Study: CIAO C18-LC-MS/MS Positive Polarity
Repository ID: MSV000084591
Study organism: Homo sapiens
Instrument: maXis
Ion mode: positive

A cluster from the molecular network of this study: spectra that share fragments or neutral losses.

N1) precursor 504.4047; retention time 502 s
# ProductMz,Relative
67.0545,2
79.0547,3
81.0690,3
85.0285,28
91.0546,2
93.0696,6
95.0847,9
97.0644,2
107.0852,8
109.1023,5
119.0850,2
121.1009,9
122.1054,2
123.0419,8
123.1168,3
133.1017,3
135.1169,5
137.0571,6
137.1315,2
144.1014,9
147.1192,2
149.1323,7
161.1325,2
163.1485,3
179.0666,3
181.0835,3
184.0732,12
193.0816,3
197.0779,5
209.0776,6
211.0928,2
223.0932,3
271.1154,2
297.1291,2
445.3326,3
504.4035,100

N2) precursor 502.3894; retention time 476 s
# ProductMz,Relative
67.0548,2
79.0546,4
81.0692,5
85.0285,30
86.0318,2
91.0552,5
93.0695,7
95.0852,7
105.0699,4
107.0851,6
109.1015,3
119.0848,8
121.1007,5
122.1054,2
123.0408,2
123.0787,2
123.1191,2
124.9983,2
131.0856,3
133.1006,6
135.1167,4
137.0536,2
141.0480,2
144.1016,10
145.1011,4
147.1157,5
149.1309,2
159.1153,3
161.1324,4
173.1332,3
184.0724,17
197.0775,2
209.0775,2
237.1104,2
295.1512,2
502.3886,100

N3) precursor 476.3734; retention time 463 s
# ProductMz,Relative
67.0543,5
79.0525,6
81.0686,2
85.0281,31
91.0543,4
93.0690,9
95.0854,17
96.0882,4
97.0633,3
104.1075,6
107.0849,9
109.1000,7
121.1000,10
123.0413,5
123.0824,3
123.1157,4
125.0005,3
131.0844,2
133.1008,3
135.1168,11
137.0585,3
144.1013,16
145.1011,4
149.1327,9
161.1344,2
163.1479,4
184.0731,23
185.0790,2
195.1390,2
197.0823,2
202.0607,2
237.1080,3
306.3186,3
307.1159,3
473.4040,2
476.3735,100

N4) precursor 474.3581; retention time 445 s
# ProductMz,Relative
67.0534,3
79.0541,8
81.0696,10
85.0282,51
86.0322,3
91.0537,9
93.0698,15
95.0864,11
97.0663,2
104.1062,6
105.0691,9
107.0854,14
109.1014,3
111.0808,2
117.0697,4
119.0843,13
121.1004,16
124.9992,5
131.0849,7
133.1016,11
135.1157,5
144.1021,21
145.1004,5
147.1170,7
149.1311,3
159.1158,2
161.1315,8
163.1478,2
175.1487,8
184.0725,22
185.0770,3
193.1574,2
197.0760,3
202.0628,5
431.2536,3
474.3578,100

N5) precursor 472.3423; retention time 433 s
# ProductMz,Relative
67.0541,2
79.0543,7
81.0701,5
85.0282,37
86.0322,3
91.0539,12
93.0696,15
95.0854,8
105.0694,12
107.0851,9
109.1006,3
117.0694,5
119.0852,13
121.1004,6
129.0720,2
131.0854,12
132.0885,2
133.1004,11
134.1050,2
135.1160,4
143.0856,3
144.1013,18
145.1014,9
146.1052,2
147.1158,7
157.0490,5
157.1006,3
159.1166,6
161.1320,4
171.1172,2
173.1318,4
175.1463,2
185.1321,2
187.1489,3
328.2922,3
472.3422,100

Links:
N2 - N3: 26.0161 (+C2H2)
N1 - N3: 28.0313 (+C2H4)
N3 - N4: 2.0153 (+H2)
N2 - N5: 30.0471 (+C2H6)

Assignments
N3: [M+H]+ of CAR 22:4, C29H49NO4 (rule-based lipid annotation).
N2: acylcarnitine; CAR 24:5; C31H51NO4; [M+H]+.
N1: Fragments are those of a acylcarnitine. Mass fits CAR 24:4, C31H53NO4, as [M+H]+.
N4: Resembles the [M+H]+ spectrum of CAR 20:4 (m/z 448.3421); the precursor differs by +C2H2. 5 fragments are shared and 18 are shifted. That gives C29H47NO4 ([M+H]+). Treat the relationship as a lead only.
N5: Ion formula C29H46NO4+; adduct and structure open.
